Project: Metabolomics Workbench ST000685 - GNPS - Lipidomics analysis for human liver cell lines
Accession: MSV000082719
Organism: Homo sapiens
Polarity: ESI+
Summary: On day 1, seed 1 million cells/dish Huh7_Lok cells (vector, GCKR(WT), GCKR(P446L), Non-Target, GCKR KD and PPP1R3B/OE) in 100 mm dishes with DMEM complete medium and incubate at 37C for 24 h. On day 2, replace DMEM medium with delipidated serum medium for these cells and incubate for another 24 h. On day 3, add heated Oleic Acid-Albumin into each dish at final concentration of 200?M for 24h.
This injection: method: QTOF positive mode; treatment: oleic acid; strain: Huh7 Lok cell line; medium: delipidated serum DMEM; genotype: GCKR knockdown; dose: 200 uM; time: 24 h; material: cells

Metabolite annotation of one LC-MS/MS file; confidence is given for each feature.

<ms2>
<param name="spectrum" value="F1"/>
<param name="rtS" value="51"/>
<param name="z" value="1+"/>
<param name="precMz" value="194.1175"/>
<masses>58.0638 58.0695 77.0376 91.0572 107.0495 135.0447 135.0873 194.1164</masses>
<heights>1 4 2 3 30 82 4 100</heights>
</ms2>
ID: The ion is C11H16NO2+. Estimated probability 1.00.
Annotated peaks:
  107.0495 C7H7O+ (loss of C4H9NO)
  135.0447 C8H7O2+ (loss of C3H9N)
  194.1164 C11H16NO2+ precursor

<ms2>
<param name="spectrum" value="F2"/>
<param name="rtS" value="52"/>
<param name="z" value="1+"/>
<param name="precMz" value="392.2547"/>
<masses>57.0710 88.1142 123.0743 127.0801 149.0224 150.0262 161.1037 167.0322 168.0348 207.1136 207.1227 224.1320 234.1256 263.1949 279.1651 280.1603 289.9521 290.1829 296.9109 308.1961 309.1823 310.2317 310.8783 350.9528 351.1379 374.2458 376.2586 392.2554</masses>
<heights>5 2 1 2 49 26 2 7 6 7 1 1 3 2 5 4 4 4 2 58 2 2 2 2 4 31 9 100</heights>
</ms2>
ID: C21H34N3O4+; most likely C21H33N3O4 as [M+H]+. No structure assigned. Class: Benzene and substituted derivatives. Estimated probability 0.92.
Structure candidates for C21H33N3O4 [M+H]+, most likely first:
  CC(C)(C)C(=O)Nc1cc(NC(=O)C(C)(C)C)c(O)c(NC(=O)C(C)(C)C)c1 (in silico) 0.12
  not listed 0.88
Annotated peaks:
  57.0710 C4H9+
  149.0224 C8H5O3+
  167.0322 C6H5N3O3+•
  207.1136 C11H15N2O2+
  308.1961 C16H26N3O3+ (loss of C5H8O)
  374.2458 C21H32N3O3+ (loss of H2O)
  392.2554 C21H34N3O4+ precursor

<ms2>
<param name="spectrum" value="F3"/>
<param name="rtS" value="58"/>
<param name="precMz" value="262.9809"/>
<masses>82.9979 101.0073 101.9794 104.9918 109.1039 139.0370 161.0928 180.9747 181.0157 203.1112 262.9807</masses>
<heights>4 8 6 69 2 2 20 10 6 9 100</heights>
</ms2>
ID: Not annotated.

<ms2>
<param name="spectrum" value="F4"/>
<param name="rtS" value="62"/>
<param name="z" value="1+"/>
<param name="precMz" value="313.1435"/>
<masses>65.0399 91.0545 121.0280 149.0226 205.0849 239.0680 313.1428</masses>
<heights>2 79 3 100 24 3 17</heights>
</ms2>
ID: The ion is C19H21O4+. Class: Benzene and substituted derivatives. Estimated probability 1.00.
Annotated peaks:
  91.0545 C7H7+
  149.0226 C8H5O3+
  205.0849 C12H13O3+
  313.1428 C19H21O4+ precursor

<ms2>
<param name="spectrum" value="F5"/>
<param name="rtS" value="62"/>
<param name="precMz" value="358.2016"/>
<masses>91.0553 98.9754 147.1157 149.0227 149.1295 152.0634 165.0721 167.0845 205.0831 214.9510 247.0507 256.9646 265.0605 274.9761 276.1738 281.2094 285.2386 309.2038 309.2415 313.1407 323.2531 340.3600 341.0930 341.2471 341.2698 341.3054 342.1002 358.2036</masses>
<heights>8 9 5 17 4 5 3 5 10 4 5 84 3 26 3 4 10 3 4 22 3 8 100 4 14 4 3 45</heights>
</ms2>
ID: No confident match or formula.

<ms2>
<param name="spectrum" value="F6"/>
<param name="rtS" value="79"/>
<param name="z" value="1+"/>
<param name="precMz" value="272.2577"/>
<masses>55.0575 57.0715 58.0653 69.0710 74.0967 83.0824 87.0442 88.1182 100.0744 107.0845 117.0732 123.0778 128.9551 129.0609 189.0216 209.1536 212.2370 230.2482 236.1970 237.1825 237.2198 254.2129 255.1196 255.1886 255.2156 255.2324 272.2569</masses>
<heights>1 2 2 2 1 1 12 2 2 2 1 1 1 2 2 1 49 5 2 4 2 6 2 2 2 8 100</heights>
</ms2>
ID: C16H34NO2+; most likely C16H33NO2 as [M+H]+. No structure assigned. Estimated probability 0.93.
Structure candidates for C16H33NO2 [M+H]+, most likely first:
  CCCCCCCCCCCCNCCOC(C)=O (in silico) 0.13
  not listed 0.87
Annotated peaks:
  58.0653 C3H8N+
  87.0442 C4H7O2+
  212.2370 C14H30N+ (loss of C2H4O2)
  230.2482 C14H32NO+ (loss of C2H2O)
  237.2198 C16H29O+ (loss of H2O + NH3)
  255.2324 C16H31O2+ (loss of NH3)
  272.2569 C16H34NO2+ precursor

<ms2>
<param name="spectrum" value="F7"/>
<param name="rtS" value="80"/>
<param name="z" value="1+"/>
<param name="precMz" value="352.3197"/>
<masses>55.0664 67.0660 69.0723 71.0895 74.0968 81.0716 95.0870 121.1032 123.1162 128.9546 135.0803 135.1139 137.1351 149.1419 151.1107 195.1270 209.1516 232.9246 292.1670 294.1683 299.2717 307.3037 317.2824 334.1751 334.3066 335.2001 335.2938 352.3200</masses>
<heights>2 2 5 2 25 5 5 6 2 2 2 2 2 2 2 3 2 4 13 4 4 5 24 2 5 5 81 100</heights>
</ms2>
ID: The ion is C22H42NO2+. This ion alone may not settle the call. Estimated probability 0.91.
Annotated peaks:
  74.0968 C4H12N+
  299.2717 C22H35+ (loss of 2 H2O + NH3)
  317.2824 C22H37O+ (loss of H2O + NH3)
  335.2938 C22H39O2+ (loss of NH3)
  352.3200 C22H42NO2+ precursor

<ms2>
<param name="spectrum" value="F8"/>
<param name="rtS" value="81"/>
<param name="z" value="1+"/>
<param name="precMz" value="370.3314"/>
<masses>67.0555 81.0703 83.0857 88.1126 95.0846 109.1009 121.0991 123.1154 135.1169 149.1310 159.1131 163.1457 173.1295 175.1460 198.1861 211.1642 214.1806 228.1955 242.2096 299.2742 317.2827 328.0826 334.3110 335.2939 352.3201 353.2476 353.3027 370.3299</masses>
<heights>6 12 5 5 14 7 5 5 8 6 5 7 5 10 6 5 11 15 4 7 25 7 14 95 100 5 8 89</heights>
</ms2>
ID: C22H44NO3+; most likely C22H43NO3 as [M+H]+. No structure assigned. Estimated probability 0.79.
Annotated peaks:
  81.0703 C6H9+
  83.0857 C6H11+
  88.1126 C5H14N+
  95.0846 C7H11+
  109.1009 C8H13+
  135.1169 C10H15+
  149.1310 C11H17+
  198.1861 C12H24NO+
  214.1806 C12H24NO2+
  228.1955 C13H26NO2+
  242.2096 C14H28NO2+
  299.2742 C22H35+ (loss of H9NO3)
  317.2827 C22H37O+ (loss of 2 H2O + NH3)
  334.3110 C22H40NO+ (loss of 2 H2O)
  335.2939 C22H39O2+ (loss of H2O + NH3)
  352.3201 C22H42NO2+ (loss of H2O)
  353.3027 C22H41O3+ (loss of NH3)
  370.3299 C22H44NO3+ precursor

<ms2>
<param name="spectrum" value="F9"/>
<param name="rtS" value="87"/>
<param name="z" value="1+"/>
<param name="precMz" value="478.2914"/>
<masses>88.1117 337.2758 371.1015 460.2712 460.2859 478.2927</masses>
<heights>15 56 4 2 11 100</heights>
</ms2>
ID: [M+H]+ of LPE 18:2, C23H44NO7P (rule-based lipid annotation). Double-bond position and branching are not determined.
Annotated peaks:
  88.1117 C5H14N+
  478.2927 C23H45NO7P+ precursor

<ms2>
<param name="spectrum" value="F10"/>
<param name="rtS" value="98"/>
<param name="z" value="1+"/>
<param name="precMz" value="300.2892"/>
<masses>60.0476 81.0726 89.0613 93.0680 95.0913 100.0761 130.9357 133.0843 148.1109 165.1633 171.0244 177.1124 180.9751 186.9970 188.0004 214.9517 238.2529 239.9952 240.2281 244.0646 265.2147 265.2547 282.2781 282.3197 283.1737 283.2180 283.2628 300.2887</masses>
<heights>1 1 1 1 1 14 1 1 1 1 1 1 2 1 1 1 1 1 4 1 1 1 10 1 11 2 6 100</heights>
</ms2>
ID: C18H38NO2+; most likely C18H37NO2 as [M+H]+. No structure assigned. Estimated probability 0.90.
Annotated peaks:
  100.0761 C5H10NO+
  238.2529 C16H32N+ (loss of C2H6O2)
  282.2781 C18H36NO+ (loss of H2O)
  283.2628 C18H35O2+ (loss of NH3)
  300.2887 C18H38NO2+ precursor

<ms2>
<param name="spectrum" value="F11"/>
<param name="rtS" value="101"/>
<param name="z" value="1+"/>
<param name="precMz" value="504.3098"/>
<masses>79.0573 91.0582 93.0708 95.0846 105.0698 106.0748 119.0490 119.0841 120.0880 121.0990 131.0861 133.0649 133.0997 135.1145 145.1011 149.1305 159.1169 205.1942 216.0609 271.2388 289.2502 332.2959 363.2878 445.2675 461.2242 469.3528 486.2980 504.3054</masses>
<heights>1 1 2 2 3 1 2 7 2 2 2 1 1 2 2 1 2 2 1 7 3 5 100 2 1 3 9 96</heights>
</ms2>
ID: The ion is C25H47NO7P+. Class: Glycerophospholipids. Estimated probability 1.00.
Annotated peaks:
  332.2959 C22H38NO+
  363.2878 C23H39O3+
  486.2980 C25H45NO6P+ (loss of H2O)
  504.3054 C25H47NO7P+ precursor

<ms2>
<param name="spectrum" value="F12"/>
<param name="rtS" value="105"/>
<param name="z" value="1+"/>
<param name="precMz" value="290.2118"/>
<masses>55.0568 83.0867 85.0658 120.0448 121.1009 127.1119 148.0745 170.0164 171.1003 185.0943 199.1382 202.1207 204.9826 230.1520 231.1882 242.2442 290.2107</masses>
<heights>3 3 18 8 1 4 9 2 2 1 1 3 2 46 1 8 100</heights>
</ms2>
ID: The ion is C18H28NO2+. Estimated probability 0.98.
Annotated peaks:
  85.0658 C5H9O+
  120.0448 C7H6NO+
  127.1119 C8H15O+
  148.0745 C9H10NO+
  230.1520 C15H20NO+ (loss of C3H8O)
  290.2107 C18H28NO2+ precursor

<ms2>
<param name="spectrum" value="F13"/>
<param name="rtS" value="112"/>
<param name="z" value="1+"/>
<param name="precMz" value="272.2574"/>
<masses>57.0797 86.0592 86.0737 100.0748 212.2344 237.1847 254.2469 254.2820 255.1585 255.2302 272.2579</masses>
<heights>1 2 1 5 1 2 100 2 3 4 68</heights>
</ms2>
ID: Ion formula probably C16H34NO2+. Estimated probability 0.80.
Annotated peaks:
  100.0748 C5H10NO+
  254.2469 C16H32NO+ (loss of H2O)
  272.2579 C16H34NO2+ precursor

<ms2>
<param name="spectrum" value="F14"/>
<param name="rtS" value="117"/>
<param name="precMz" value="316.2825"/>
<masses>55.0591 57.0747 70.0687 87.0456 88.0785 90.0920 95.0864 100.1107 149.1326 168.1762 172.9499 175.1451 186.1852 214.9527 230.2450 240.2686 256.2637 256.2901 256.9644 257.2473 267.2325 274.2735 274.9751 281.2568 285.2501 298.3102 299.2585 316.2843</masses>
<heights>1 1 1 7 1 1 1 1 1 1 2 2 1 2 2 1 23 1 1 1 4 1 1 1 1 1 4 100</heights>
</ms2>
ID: Not annotated.

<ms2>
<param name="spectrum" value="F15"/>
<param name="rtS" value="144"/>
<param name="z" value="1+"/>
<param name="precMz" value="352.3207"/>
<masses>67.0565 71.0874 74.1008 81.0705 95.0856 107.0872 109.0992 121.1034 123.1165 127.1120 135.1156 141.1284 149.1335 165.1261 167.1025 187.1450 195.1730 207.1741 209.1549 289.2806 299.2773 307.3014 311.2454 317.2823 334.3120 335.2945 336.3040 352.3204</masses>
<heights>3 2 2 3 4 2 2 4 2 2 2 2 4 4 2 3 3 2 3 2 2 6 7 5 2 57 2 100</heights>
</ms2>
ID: The ion is C22H42NO2+. Estimated probability 0.99.
Annotated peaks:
  81.0705 C6H9+
  95.0856 C7H11+
  123.1165 C9H15+
  165.1261 C11H17O+
  195.1730 C13H23O+
  317.2823 C22H37O+ (loss of H2O + NH3)
  334.3120 C22H40NO+ (loss of H2O)
  335.2945 C22H39O2+ (loss of NH3)
  352.3204 C22H42NO2+ precursor

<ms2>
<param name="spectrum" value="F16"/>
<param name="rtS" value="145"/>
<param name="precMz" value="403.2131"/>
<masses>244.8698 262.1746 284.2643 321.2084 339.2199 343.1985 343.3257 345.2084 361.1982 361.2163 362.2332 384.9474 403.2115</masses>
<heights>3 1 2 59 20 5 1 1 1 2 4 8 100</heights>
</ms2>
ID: No annotation.

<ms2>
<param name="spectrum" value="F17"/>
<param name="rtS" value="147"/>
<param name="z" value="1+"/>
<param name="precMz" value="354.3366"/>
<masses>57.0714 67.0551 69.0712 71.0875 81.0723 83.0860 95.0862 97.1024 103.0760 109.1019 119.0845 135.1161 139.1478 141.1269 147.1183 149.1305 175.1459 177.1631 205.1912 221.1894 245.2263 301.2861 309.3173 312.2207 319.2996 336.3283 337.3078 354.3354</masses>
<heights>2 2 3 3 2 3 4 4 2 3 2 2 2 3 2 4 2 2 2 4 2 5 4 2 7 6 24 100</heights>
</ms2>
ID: The ion is C22H44NO2+. Estimated probability 0.99.
Annotated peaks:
  67.0551 C5H7+
  83.0860 C6H11+
  95.0862 C7H11+
  103.0760 C5H11O2+
  109.1019 C8H13+
  119.0845 C9H11+
  135.1161 C10H15+
  139.1478 C10H19+
  141.1269 C9H17O+
  177.1631 C13H21+
  319.2996 C22H39O+ (loss of H2O + NH3)
  337.3078 C22H41O2+ (loss of NH3)
  354.3354 C22H44NO2+ precursor

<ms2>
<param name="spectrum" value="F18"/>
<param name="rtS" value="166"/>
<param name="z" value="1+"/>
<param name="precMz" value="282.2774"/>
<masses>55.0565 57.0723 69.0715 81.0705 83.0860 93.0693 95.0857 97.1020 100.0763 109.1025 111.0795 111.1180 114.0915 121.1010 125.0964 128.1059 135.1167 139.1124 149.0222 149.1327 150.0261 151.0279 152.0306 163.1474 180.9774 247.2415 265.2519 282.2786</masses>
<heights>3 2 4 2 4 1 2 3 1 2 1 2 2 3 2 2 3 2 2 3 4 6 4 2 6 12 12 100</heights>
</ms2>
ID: C18H36NO+; most likely C18H35NO as [M+H]+. No structure assigned. Class: Fatty Acyls. Estimated probability 0.90.
Annotated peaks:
  81.0705 C6H9+
  83.0860 C6H11+
  93.0693 C7H9+
  95.0857 C7H11+
  97.1020 C7H13+
  100.0763 C5H10NO+
  111.0795 C7H11O+
  114.0915 C6H12NO+
  121.1010 C9H13+
  125.0964 C8H13O+
  128.1059 C7H14NO+
  135.1167 C10H15+
  139.1124 C9H15O+
  149.1327 C11H17+
  247.2415 C18H31+ (loss of H2O + NH3)
  265.2519 C18H33O+ (loss of NH3)
  282.2786 C18H36NO+ precursor

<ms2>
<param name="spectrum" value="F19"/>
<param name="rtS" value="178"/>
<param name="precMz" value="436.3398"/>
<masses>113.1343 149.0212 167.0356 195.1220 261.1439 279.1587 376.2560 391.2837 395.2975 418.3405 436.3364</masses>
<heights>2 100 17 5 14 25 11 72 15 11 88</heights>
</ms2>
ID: Unassigned.

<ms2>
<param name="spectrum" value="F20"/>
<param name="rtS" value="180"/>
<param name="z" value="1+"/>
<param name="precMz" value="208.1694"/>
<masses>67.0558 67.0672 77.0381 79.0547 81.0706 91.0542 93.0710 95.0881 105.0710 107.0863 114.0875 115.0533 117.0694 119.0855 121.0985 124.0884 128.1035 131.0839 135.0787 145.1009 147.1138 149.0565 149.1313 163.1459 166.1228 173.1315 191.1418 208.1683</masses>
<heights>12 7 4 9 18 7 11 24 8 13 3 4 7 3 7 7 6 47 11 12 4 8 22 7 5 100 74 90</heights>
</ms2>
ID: The ion is C13H22NO+. Estimated probability 0.99.
Annotated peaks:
  79.0547 C6H7+
  81.0706 C6H9+
  91.0542 C7H7+
  107.0863 C8H11+
  145.1009 C11H13+ (loss of C2H9NO)
  149.1313 C11H17+ (loss of C2H5NO)
  166.1228 C10H16NO+ (loss of C3H6)
  173.1315 C13H17+ (loss of H2O + NH3)
  191.1418 C13H19O+ (loss of NH3)
  208.1683 C13H22NO+ precursor
